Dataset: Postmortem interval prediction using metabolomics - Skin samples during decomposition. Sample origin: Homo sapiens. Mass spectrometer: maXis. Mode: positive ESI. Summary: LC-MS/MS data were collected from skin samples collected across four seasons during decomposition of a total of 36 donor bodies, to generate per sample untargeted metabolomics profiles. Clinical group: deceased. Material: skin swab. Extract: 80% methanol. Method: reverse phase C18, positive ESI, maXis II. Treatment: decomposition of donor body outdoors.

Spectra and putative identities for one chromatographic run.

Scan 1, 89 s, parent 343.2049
strong (>30%): 183.1005 163.0734
medium (5-30%): 341.2638 281.0343 184.0986 182.0881 164.0822 163.0195 157.0985 105.0339 [C7H5O+]
Call: Ion formula C16H32NaO6+; adduct and structure open. (p = 0.97)

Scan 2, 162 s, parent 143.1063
strong (>30%): 143.1070 [precursor] 125.0965 [C8H13O+ (loss of H2O)]
medium (5-30%): 126.1071 126.0917 125.0666 97.1025 [C7H13+ (loss of CH2O2)]
weak (<5%): 126.9044 107.0797
Call: Likely formula C8H14O2 ([M+H]+, ion C8H15O2+). (p = 0.92).
Ranked candidates for C8H14O2 [M+H]+: CCCC1CCCC(=O)O1 (0.15); gamma-Octanolactone, CCCCC1CCC(=O)O1 (0.08); hex-2-enyl acetate, CCCC=CCOC(C)=O (0.04); other (0.73)

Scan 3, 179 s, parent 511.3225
strong (>30%): 267.1552 [C13H24NaO4+]
medium (5-30%): 343.0944 268.1588 181.0495 [C9H9O4+]
weak (<5%): 509.2664 325.0908 269.1571 267.0749 267.0482 199.0568 [C7H12NaO5+]
Call: Ion formula C26H48NaO8+; adduct and structure open. (p = 0.98)

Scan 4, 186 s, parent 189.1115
strong (>30%): 189.1115 [precursor]
medium (5-30%): 171.1022 [C9H15O3+ (loss of H2O)] 125.0967 [C8H13O+ (loss of CH2O2 + H2O)] 97.1006 [C7H13+ (loss of C2H4O4)]
weak (<5%): 172.1036 153.0897 [C9H13O2+ (loss of 2 H2O)] 143.1022 135.0814 [C9H11O+ (loss of 3 H2O)] 126.0954 107.0854 [C8H11+ (loss of CH6O4)]
Call: Neutral formula C9H16O4 ([M+H]+); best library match Azelaic acid, SMILES C(=O)(O)CCCCCCCC(=O)O. Lipid shorthand: FA 9:1;O2. Class: Lipids and lipid-like molecules > Fatty Acyls.

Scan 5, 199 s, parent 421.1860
strong (>30%): 211.0967 [C11H15O4+] 149.0585 [C9H9O2+]
medium (5-30%): 247.0829 [C10H15O7+] 237.0382 [C11H9O6+] 233.0784 [C13H13O4+] 212.0975 150.0627 133.0903 105.0338 [C7H5O+] 89.0498
Call: Ion formula C22H29O8+; adduct and structure open. Class: Benzene and substituted derivatives. (p = 1.00)

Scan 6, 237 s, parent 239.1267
strong (>30%): 163.0751 [C10H11O2+ (loss of C3H8O2)]
medium (5-30%): 164.0783 105.0330 [C7H5O+]
weak (<5%): 239.1248 106.0391
Call: Likely formula C13H18O4 ([M+H]+, ion C13H19O4+). Class: Benzene and substituted derivatives. (p = 1.00).
Ranked candidates for C13H18O4 [M+H]+: 1-(2-hydroxypropoxy)propan-2-yl benzoate, CC(O)COCC(C)OC(=O)c1ccccc1 (0.30); 3-(3-hydroxypropoxy)propyl benzoate, O=C(OCCCOCCCO)c1ccccc1 (0.12); 2-(2-hydroxypropoxy)propyl benzoate, CC(O)COC(C)COC(=O)c1ccccc1 (0.06); 1-(1-hydroxypropan-2-yloxy)propan-2-yl benzoate, CC(CO)OCC(C)OC(=O)c1ccccc1 (0.06); 2-(1-hydroxypropan-2-yloxy)propyl benzoate, CC(CO)OC(C)COC(=O)c1ccccc1 (0.03); other (0.43)

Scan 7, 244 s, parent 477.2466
strong (>30%): 239.1279 [C13H19O4+] 163.0750 [C10H11O2+]
medium (5-30%): 240.1331 164.0795 105.0338 [C7H5O+]
weak (<5%): 477.2460 [precursor] 261.1118 241.1364 164.0601 117.0924
Call: Ion formula C26H37O8+; adduct and structure open. Class: Benzene and substituted derivatives. (p = 0.99)

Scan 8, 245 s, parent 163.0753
strong (>30%): 163.0755 [precursor] 105.0342 [C7H5O+ (loss of C3H6O)]
weak (<5%): 160.8026 107.0409 106.0370
Call: Ion formula C10H11O2+; adduct and structure open. May be an in-source fragment. (p = 0.95)

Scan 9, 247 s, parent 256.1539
strong (>30%): 239.1267 [C13H19O4+ (loss of NH3)] 163.0762 [C10H11O2+ (loss of C3H11NO2)]
medium (5-30%): 215.0211 197.0128 164.0794 117.0893 [C6H13O2+] 105.0343 [C7H5O+]
weak (<5%): 240.1356 239.0653 160.9887
Call: Likely formula C13H18O4 ([M+NH4]+, ion C13H22NO4+). Class: Benzene and substituted derivatives. (p = 0.97).
Ranked candidates for C13H18O4 [M+NH4]+: 1-(2-hydroxypropoxy)propan-2-yl benzoate, CC(O)COCC(C)OC(=O)c1ccccc1 (0.28); 1-(1-hydroxypropan-2-yloxy)propan-2-yl benzoate, CC(CO)OCC(C)OC(=O)c1ccccc1 (0.09); 2-(2-hydroxypropoxy)propyl benzoate, CC(O)COC(C)COC(=O)c1ccccc1 (0.07); 2-(1-hydroxypropan-2-yloxy)propyl benzoate, CC(CO)OC(C)COC(=O)c1ccccc1 (0.03); other (0.53)

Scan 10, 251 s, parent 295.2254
strong (>30%): 295.2231 277.2164 [C18H29O2+ (loss of H2O)]
medium (5-30%): 277.1365 259.2078 [C18H27O+ (loss of 2 H2O)] 189.1057 181.1196 165.1307 161.1367 137.1007 109.0431
Call: Ion formula C18H31O3+; adduct and structure open. (p = 0.99).
Ranked candidates for C18H30O3 [M+H]+: 8-(5-hexylfuran-2-yl)octanoic acid, CCCCCCc1ccc(CCCCCCCC(=O)O)o1 (0.06); 5-pentyl-2-furannonanoic acid, CCCCCc1ccc(CCCCCCCCC(=O)O)o1 (0.03); other (0.91)

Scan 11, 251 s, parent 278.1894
strong (>30%): 278.1914 [precursor]
medium (5-30%): 233.1306 [C18H17+ (loss of C2H7N)] 218.1127 191.0873 [C15H11+ (loss of C5H13N)] 117.0695 [C9H9+]
weak (<5%): 234.1430 219.1102 203.0787 118.0689 105.0727
Call: Ion formula C20H24N+; adduct and structure open. (p = 0.98)

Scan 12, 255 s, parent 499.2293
strong (>30%): 261.1091 [C13H18NaO4+]
medium (5-30%): 497.1952 262.1118 259.0953
weak (<5%): 437.1830 377.1602 263.1208 261.0402 259.0589 257.1221
Call: Ion formula C26H36NaO8+; adduct and structure open. (p = 0.94)

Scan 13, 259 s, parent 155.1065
strong (>30%): 155.1054 [precursor] 109.1012 [C8H13+ (loss of CH2O2)]
medium (5-30%): 137.0945 [C9H13O+ (loss of H2O)] 110.1024 95.0867 [C7H11+ (loss of C2H4O2)]
weak (<5%): 127.1117 119.0876 113.0628 95.0486
Call: Likely formula C9H14O2 ([M+H]+, ion C9H15O2+). (p = 0.98).
Ranked candidates for C9H14O2 [M+H]+: 2-nonen-4-olide, CCCCCC1C=CC(=O)O1 (0.43); 2-butan-2-yl-2,3-dihydropyran-6-one, CCC(C)C1CC=CC(=O)O1 (0.05); 2-butyl-3-methyl-2H-furan-5-one, CCCCC1OC(=O)C=C1C (0.03); other (0.49)

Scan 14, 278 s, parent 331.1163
strong (>30%): 165.0540 [C9H9O3+] 149.0599 [C9H9O2+]
medium (5-30%): 166.0559 150.0636 121.0286 [C7H5O2+]
weak (<5%): 167.0584 122.0311 120.9879 105.0347
Call: Likely formula C18H18O6 ([M+H]+, ion C18H19O6+). Class: Benzene and substituted derivatives. (p = 0.96).
Ranked candidates for C18H18O6 [M+H]+: O=C(OCCOCCOC(=O)c1ccc(O)cc1)c1ccccc1 (in silico) (0.15); O=C(OCCOCCOC(=O)c1ccccc1O)c1ccccc1 (in silico) (0.03); other (0.82)

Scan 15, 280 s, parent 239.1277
strong (>30%): 163.0751 [C10H11O2+ (loss of C3H8O2)]
medium (5-30%): 164.0798 117.0933 105.0331 [C7H5O+]
weak (<5%): 223.1559 163.0361 152.1123 125.1353 99.0854 95.0869
Call: Likely formula C13H18O4 ([M+H]+, ion C13H19O4+). Class: Benzene and substituted derivatives. (p = 0.97).
Ranked candidates for C13H18O4 [M+H]+: 1-(2-hydroxypropoxy)propan-2-yl benzoate, CC(O)COCC(C)OC(=O)c1ccccc1 (0.30); 3-(3-hydroxypropoxy)propyl benzoate, O=C(OCCCOCCCO)c1ccccc1 (0.12); 2-(2-hydroxypropoxy)propyl benzoate, CC(O)COC(C)COC(=O)c1ccccc1 (0.06); 1-(1-hydroxypropan-2-yloxy)propan-2-yl benzoate, CC(CO)OCC(C)OC(=O)c1ccccc1 (0.06); 2-(1-hydroxypropan-2-yloxy)propyl benzoate, CC(CO)OC(C)COC(=O)c1ccccc1 (0.03); other (0.43)

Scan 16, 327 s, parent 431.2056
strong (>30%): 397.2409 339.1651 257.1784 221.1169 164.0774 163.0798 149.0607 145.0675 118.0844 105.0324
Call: No confident match or formula.

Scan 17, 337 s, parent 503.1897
strong (>30%): 193.0865 [C11H13O3+] 149.0601 [C9H9O2+]
medium (5-30%): 337.1194 [C24H17O2+] 294.1028 293.1030 [C15H17O6+] 150.0625 105.0349 [C7H5O+]
weak (<5%): 501.3428 194.0894 163.0766
Call: Likely formula C26H30O10 ([M+H]+, ion C26H31O10+). (p = 0.94).
Ranked candidates for C26H30O10 [M+H]+: O=C(CCC(=O)OCCOCCOC(=O)c1ccccc1)OCCOCCOC(=O)c1ccccc1 (in silico) (0.22); other (0.78)

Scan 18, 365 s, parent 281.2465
strong (>30%): 281.2461 [precursor] 263.2379 [C18H31O+ (loss of H2O)] 245.2260 [C18H29+ (loss of 2 H2O)] 97.1011 [C7H13+]
medium (5-30%): 264.2383 179.1434 [C12H19O+] 175.1465 165.1276 [C11H17O+] 111.1179 [C8H15+] 95.0842 [C7H11+]
Call: Ion formula C18H33O2+; adduct and structure open. Class: Fatty Acyls. (p = 1.00)

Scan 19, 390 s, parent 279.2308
strong (>30%): 279.2325 [precursor] 261.2190 [C18H29O+ (loss of H2O)] 233.2262 [C17H29+ (loss of CH2O2)]
medium (5-30%): 243.2114 [C18H27+ (loss of 2 H2O)] 234.2303 167.1383 137.1314 [C10H17+] 135.1191 121.1014 [C9H13+] 95.0863 [C7H11+]
Call: Ion formula C18H31O2+; adduct and structure open. (p = 0.99)

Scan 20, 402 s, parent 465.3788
strong (>30%): 465.3740 [precursor] 283.1729 [C12H27O7+] 133.0866
medium (5-30%): 421.3471 315.2905 [C19H39O3+] 284.1785 271.2618 [C17H35O2+] 183.2057 177.1120 89.0614
Call: Likely formula C25H52O7 ([M+H]+, ion C25H53O7+). (p = 0.94).
Ranked candidates for C25H52O7 [M+H]+: CCCCCCCCCCCCCOCCOCCOCCOCCOCCOCCO (0.34); CC(C)CCCCCCCCCCOCCOCCOCCOCCOCCOCCO (0.13); other (0.53)
